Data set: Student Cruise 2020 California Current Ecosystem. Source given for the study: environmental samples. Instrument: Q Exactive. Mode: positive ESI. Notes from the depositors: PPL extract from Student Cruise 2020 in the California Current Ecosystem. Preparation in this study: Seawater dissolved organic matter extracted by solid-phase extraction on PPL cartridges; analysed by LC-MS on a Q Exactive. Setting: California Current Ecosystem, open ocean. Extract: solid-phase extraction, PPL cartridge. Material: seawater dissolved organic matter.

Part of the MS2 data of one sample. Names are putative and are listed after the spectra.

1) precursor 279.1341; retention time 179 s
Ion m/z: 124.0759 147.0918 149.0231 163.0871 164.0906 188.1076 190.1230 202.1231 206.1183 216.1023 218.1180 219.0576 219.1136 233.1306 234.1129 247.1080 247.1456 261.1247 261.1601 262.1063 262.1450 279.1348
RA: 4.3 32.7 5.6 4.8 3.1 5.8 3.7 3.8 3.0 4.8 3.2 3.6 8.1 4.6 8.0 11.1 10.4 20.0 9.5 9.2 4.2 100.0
annotation: [C7H10NO+] [C9H11N2+] [C8H5O3+] [C9H11N2O+] - [C12H14NO+] [C12H16NO+] [C13H16NO+] [C12H16NO2+] [C13H14NO2+] [C13H16NO2+] - [C12H15N2O2+] - [C13H16NO3+] [C13H15N2O3+] - [C14H17N2O3+] - - - [C14H19N2O4+ (precursor)]
2) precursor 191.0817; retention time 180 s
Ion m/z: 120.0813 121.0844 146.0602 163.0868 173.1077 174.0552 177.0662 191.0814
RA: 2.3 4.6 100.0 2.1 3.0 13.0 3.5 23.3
annotation: - - [C9H8NO+] - - [C10H8NO2+] - [C10H11N2O2+ (precursor)]
3) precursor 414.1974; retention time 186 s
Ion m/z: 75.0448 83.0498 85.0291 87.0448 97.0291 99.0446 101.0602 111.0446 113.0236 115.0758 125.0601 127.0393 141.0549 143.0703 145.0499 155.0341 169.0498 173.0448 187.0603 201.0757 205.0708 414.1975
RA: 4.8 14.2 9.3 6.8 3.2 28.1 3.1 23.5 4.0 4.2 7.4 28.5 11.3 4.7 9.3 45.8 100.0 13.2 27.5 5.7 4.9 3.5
annotation: [C3H7O2+] [C5H7O+] [C4H5O2+] [C4H7O2+] - [C5H7O2+] - [C6H7O2+] [C5H5O3+] [C6H11O2+] [C7H9O2+] [C6H7O3+] [C7H9O3+] [C7H11O3+] [C6H9O4+] [C7H7O4+] [C8H9O4+] [C7H9O5+] [C8H11O5+] [C9H13O5+] [C8H13O6+] [C16H32NO11+ (precursor)]
4) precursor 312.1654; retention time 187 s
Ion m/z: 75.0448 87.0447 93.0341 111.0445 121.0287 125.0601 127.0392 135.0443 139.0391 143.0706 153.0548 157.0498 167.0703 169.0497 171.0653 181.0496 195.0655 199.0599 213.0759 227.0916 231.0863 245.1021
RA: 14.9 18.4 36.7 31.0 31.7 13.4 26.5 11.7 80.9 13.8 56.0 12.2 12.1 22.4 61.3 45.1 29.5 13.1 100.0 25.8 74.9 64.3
annotation: [C3H7O2+] [C4H7O2+] [C6H5O+] [C6H7O2+] [C7H5O2+] [C7H9O2+] [C6H7O3+] [C8H7O2+] [C7H7O3+] [C7H11O3+] [C8H9O3+] [C7H9O4+] [C9H11O3+] [C8H9O4+] [C8H11O4+] [C9H9O4+] [C10H11O4+] [C9H11O5+] [C10H13O5+] [C11H15O5+] [C10H15O6+] [C11H17O6+]
5) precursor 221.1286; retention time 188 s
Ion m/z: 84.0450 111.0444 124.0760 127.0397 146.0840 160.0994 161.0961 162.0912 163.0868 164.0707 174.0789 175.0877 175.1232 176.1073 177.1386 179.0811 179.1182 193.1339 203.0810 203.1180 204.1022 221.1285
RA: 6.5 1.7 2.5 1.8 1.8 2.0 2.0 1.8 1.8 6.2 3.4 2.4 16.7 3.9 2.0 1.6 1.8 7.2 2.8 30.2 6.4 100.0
annotation: [C4H6NO+] [C6H7O2+] [C7H10NO+] - - - [C11H13O+] [C10H12NO+] [C9H11N2O+] [C9H10NO2+] [C10H10N2O+•] [C10H11N2O+] [C11H15N2+] [C11H14NO+] [C11H17N2+] - [C10H15N2O+] [C11H17N2O+] - [C12H15N2O+] [C12H14NO2+] [C12H17N2O2+ (precursor)]
6) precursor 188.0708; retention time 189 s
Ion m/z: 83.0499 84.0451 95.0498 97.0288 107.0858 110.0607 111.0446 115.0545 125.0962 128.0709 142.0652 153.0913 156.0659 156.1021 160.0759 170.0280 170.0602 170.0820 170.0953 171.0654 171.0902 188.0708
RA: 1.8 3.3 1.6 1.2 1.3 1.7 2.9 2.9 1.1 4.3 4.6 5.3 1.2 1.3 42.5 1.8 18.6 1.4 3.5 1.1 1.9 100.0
annotation: [C5H7O+] [C4H6NO+] - - - - [C6H7O2+] [C9H7+] - - [C10H8N+] - - - [C10H10NO+] - [C11H8NO+] - - - - [C11H10NO2+ (precursor)]
7) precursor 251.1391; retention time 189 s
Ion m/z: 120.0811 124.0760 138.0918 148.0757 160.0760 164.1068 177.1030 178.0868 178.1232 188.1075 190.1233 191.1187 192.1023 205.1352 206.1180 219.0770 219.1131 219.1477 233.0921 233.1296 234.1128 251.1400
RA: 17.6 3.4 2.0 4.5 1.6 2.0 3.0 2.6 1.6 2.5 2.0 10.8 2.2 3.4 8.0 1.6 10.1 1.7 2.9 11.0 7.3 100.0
annotation: [C8H10N+] [C7H10NO+] [C8H12NO+] [C9H10NO+] [C10H10NO+] [C10H14NO+] [C10H13N2O+] [C10H12NO2+] [C11H16NO+] [C12H14NO+] [C12H16NO+] [C11H15N2O+] [C11H14NO2+] [C12H17N2O+] [C12H16NO2+] - [C12H15N2O2+] - - [C13H17N2O2+] [C13H16NO3+] [C13H19N2O3+ (precursor)]
8) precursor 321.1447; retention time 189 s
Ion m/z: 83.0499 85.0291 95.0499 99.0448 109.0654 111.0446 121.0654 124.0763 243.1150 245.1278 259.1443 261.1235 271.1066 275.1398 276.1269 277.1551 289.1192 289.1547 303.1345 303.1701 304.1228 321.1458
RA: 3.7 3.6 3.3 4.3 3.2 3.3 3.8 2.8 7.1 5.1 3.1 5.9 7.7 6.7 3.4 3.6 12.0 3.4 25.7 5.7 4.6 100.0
annotation: [C5H7O+] [C4H5O2+] [C6H7O+] [C5H7O2+] [C7H9O+] [C6H7O2+] [C8H9O+] [C7H10NO+] - - [C15H19N2O2+] [C14H17N2O3+] - [C15H19N2O3+] - [C15H21N2O3+] [C15H17N2O4+] - [C16H19N2O4+] - - [C16H21N2O5+ (precursor)]
9) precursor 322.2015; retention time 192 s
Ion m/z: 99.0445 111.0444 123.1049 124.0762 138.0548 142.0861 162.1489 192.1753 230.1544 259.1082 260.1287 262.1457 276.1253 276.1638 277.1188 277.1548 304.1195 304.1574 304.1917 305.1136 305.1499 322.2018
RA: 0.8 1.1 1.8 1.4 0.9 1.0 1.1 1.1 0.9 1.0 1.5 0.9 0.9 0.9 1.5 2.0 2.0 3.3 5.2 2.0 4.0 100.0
annotation: [C5H7O2+] [C6H7O2+] - [C7H10NO+] [C7H8NO2+] [C7H12NO2+] [C8H20NO2+] [C13H22N+] [C15H20NO+] - [C15H18NO3+] - - - - - - - [C18H26NO3+] - - [C18H28NO4+ (precursor)]
10) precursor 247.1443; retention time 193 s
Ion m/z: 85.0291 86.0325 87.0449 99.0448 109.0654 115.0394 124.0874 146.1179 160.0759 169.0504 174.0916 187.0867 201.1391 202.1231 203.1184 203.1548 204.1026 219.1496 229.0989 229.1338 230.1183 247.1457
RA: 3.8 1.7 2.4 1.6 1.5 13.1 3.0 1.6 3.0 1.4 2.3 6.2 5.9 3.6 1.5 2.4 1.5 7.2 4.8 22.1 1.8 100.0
annotation: [C4H5O2+] - [C4H7O2+] [C5H7O2+] [C7H9O+] - - - [C10H10NO+] - [C11H12NO+] [C11H11N2O+] [C13H17N2+] [C13H16NO+] [C12H15N2O+] [C13H19N2+] [C12H14NO2+] [C13H19N2O+] - [C14H17N2O+] [C14H16NO2+] [C14H19N2O2+ (precursor)]
11) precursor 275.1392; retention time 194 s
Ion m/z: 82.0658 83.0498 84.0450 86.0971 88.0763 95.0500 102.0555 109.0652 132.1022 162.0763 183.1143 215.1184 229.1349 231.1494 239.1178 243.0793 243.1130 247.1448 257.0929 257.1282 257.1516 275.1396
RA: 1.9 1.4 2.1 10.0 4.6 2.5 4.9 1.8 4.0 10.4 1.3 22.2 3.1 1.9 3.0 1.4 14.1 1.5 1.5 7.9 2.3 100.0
annotation: [C5H8N+] [C5H7O+] [C4H6NO+] [C5H12N+] [C4H10NO+] [C6H7O+] [C4H8NO2+] [C7H9O+] [C6H14NO2+] - [C9H15N2O2+] [C13H15N2O+] [C14H17N2O+] [C14H19N2O+] [C15H15N2O+] - [C14H15N2O2+] [C14H19N2O2+] - - - [C15H19N2O3+ (precursor)]
12) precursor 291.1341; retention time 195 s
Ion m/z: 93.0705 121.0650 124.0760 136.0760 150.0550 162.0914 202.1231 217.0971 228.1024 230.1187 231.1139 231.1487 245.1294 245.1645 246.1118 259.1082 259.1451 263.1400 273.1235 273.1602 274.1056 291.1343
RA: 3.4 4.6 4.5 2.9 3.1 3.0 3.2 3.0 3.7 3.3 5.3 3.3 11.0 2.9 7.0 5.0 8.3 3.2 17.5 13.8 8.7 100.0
annotation: [C7H9+] [C8H9O+] [C7H10NO+] [C8H10NO+] [C8H8NO2+] [C10H12NO+] [C13H16NO+] [C12H13N2O2+] [C14H14NO2+] [C14H16NO2+] [C13H15N2O2+] - [C14H17N2O2+] - - [C14H15N2O3+] - [C14H19N2O3+] [C15H17N2O3+] - - [C15H19N2O4+ (precursor)]
13) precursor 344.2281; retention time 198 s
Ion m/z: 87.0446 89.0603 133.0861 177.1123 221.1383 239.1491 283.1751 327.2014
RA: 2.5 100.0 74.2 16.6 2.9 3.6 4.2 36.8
annotation: - [C4H9O2+ (piece *CCOCCO)] - [C8H17O4+ (piece *CCOCCOCCOCCO)] - - [C12H27O7+ (piece *OCCOCCOCCOCCOCCOCCO)] [C14H31O8+]
14) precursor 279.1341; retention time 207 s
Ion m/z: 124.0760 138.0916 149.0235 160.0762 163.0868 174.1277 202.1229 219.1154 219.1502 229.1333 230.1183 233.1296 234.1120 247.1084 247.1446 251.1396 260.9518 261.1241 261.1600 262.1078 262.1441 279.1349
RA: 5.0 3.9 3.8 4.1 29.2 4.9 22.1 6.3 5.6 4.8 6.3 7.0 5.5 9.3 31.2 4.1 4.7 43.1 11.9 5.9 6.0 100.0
annotation: [C7H10NO+] [C8H12NO+] [C8H5O3+] [C10H10NO+] [C9H11N2O+] [C12H16N+] [C13H16NO+] - - - - [C13H17N2O2+] - [C13H15N2O3+] - [C13H19N2O3+] - [C14H17N2O3+] - [C14H16NO4+] - [C14H19N2O4+ (precursor)]
15) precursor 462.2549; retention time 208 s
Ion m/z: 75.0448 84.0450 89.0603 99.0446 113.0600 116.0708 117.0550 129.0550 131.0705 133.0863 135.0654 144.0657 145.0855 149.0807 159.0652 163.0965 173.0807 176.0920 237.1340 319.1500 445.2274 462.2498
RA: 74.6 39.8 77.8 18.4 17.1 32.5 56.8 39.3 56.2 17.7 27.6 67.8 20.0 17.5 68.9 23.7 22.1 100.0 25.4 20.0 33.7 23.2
annotation: [C3H7O2+] - [C4H9O2+] [C5H7O2+] [C6H9O2+] - [C5H9O3+] [C6H9O3+] [C6H11O3+] - [C5H11O4+] - - [C6H13O4+] [C7H11O4+] [C7H15O4+] [C8H13O4+] [C7H14NO4+] [C10H21O6+] - - -
16) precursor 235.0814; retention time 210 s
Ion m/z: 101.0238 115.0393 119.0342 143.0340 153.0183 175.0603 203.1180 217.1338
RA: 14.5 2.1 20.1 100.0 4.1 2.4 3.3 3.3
annotation: [C4H5O3+] - [C4H7O4+] [C6H7O4+] [C7H5O4+] - - -
17) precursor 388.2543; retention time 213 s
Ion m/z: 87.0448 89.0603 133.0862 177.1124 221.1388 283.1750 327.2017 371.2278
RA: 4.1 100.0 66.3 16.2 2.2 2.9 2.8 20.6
annotation: [C4H7O2+] [C4H9O2+ (piece *CCOCCO)] - [C8H17O4+ (piece *CCOCCOCCOCCO)] - - - [C16H35O9+]
18) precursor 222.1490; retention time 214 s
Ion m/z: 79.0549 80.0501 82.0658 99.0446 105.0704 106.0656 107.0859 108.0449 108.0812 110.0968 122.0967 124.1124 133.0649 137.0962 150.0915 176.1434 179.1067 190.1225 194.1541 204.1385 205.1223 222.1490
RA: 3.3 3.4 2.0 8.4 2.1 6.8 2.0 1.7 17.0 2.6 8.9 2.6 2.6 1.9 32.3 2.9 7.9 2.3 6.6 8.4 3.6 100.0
annotation: [C6H7+] [C5H6N+] [C5H8N+] [C5H7O2+] [C8H9+] [C7H8N+] [C8H11+] [C6H6NO+] [C7H10N+] [C7H12N+] [C8H12N+] [C8H14N+] [C9H9O+] [C9H13O+] [C9H12NO+] [C12H18N+] [C11H15O2+] [C12H16NO+] [C12H20NO+] [C13H18NO+] [C13H17O2+] [C13H20NO2+ (precursor)]
19) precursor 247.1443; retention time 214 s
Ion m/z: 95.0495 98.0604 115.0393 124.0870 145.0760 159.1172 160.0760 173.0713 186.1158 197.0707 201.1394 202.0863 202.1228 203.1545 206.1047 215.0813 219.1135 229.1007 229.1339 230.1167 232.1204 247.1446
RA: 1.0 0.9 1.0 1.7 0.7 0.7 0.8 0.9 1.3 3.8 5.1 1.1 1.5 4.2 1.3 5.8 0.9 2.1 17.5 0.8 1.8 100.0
annotation: [C6H7O+] [C5H8NO+] - - [C9H9N2+] [C12H15+] [C10H10NO+] [C10H9N2O+] - - [C13H17N2+] [C12H12NO2+] [C13H16NO+] [C13H19N2+] - - [C12H15N2O2+] - [C14H17N2O+] - [C13H16N2O2+•] [C14H19N2O2+ (precursor)]
20) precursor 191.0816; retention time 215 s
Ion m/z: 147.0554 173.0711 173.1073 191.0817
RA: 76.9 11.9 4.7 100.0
annotation: [C8H7N2O+] [C10H9N2O+] - [C10H11N2O2+ (precursor)]
21) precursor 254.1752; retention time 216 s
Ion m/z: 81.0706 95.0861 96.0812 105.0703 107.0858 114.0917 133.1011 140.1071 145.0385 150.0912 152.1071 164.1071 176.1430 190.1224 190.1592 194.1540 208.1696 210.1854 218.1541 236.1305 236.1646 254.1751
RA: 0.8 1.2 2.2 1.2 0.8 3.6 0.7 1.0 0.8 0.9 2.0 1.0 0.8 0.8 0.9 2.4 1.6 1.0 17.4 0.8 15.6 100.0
annotation: [C6H9+] [C7H11+] [C6H10N+] [C8H9+] [C8H11+] [C6H12NO+] - [C8H14NO+] - [C9H12NO+] [C9H14NO+] [C10H14NO+] - [C12H16NO+] [C13H20N+] [C12H20NO+] [C13H22NO+] [C13H24NO+] [C14H20NO+] - [C14H22NO2+] [C14H24NO3+ (precursor)]
22) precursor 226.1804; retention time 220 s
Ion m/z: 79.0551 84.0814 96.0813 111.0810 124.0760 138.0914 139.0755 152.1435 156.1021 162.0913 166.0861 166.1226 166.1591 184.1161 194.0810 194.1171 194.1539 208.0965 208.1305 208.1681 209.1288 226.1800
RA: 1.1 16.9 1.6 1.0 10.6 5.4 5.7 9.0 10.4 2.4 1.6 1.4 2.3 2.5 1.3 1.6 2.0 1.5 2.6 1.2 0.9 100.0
annotation: [C6H7+] [C5H10N+] [C6H10N+] [C7H11O+] [C7H10NO+] [C8H12NO+] [C8H11O2+] [C10H18N+] [C8H14NO2+] - - [C10H16NO+] [C11H20N+] - - - [C12H20NO+] - - - - [C13H24NO2+ (precursor)]
23) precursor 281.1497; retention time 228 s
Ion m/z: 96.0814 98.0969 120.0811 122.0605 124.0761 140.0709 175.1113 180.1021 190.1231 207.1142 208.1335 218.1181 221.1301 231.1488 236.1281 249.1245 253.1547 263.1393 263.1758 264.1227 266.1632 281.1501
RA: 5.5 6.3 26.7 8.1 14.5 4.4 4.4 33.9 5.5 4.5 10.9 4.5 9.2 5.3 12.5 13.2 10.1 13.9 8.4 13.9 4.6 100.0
annotation: [C6H10N+] [C6H12N+] [C8H10N+] [C7H8NO+] [C7H10NO+] [C7H10NO2+] - [C10H14NO2+] [C12H16NO+] [C11H15N2O2+] [C12H18NO2+] [C13H16NO2+] [C12H17N2O2+] - [C13H18NO3+] [C13H17N2O3+] [C13H21N2O3+] [C14H19N2O3+] - - - [C14H21N2O4+ (precursor)]
24) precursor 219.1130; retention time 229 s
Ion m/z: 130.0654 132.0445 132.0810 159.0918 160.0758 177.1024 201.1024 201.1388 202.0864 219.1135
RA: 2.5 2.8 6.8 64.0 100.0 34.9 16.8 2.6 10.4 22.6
annotation: - [C8H6NO+] [C9H10N+] [C10H11N2+] [C10H10NO+] [C10H13N2O+] [C12H13N2O+] - [C12H12NO2+] [C12H15N2O2+ (precursor)]
25) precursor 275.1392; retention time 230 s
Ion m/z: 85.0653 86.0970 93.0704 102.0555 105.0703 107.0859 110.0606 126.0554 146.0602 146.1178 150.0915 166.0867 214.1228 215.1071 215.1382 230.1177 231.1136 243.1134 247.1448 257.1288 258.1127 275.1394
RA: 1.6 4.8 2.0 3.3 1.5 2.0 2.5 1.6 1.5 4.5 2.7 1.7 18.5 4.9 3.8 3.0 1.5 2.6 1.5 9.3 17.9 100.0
annotation: [C5H9O+] [C5H12N+] [C7H9+] [C4H8NO2+] [C8H9+] [C8H11+] [C6H8NO+] [C6H8NO2+] [C9H8NO+] - [C9H12NO+] [C9H12NO2+] [C14H16NO+] [C14H15O2+] - [C14H16NO2+] [C13H15N2O2+] [C14H15N2O2+] [C14H19N2O2+] [C15H17N2O2+] [C15H16NO3+] [C15H19N2O3+ (precursor)]

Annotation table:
1 (279.1341): C14H19N2O4+; most likely C14H18N2O4 as [M+H]+. No structure assigned.
2 (191.0817): The ion is C10H11N2O2+.
3 (414.1974): C16H32NO11+; most likely C16H28O11 as [M+NH4]+. No structure assigned. Class: Organooxygen compounds.
4 (312.1654): C12H26NO8+; most likely C12H22O8 as [M+NH4]+. No structure assigned.
5 (221.1286): The ion is C12H17N2O2+.
6 (188.0708): The ion is C11H10NO2+.
7 (251.1391): C13H19N2O3+; most likely C13H18N2O3 as [M+H]+. No structure assigned.
8 (321.1447): The ion is C16H21N2O5+.
9 (322.2015): The ion is C18H28NO4+.
10 (247.1443): The ion is C14H19N2O2+.
11 (275.1392): The ion is C15H19N2O3+.
12 (291.1341): The ion is C15H19N2O4+.
13 (344.2281): Best structure, with high confidence: heptaethylene glycol, OCCOCCOCCOCCOCCOCCOCCO (C14H30O8, [M+NH4]+).
Candidates for C14H30O8 [M+NH4]+, with the chance of each: heptaethylene glycol, OCCOCCOCCOCCOCCOCCOCCO: 96% | none of these: 4%
14 (279.1341): Best ion formula, uncertain: C14H19N2O4+.
15 (462.2549): The ion is C18H40NO12+.
16 (235.0814): C9H15O7+; most likely C9H14O7 as [M+H]+. No structure assigned. Class: Carboxylic acids and derivatives.
Candidates for C9H14O7 [M+H]+, with the chance of each: Trimethyl citrate, COC(=O)CC(O)(CC(=O)OC)C(=O)OC: 30% | 3-ethoxycarbonyl-3-hydroxy-5-methoxy-5-oxopentanoic acid, CCOC(=O)C(O)(CC(=O)O)CC(=O)OC: 5% | none of these: 65%
17 (388.2543): Best structure, with high confidence: Octaethylene glycol, OCCOCCOCCOCCOCCOCCOCCOCCO (C16H34O9, [M+NH4]+). Class: Organooxygen compounds.
Candidates for C16H34O9 [M+NH4]+, with the chance of each: Octaethylene glycol, OCCOCCOCCOCCOCCOCCOCCOCCO: 91% | none of these: 9%
18 (222.1490): The ion is C13H20NO2+.
19 (247.1443): The ion is C14H19N2O2+.
20 (191.0816): The ion is C10H11N2O2+.
21 (254.1752): C14H24NO3+; most likely C14H23NO3 as [M+H]+. No structure assigned.
22 (226.1804): C13H24NO2+; most likely C13H23NO2 as [M+H]+. No structure assigned.
23 (281.1497): Best ion formula, uncertain: C14H21N2O4+.
24 (219.1130): Level 3: related to the [M+H]+ ion of C5:0 Serotonin, CCCCC(=O)NCCc1c[nH]c2ccc(O)cc12, with -C3H6 (-42.0470 Da). Formula C12H14N2O2, [M+H]+. The link is tentative.
25 (275.1392): The ion is C15H19N2O3+.
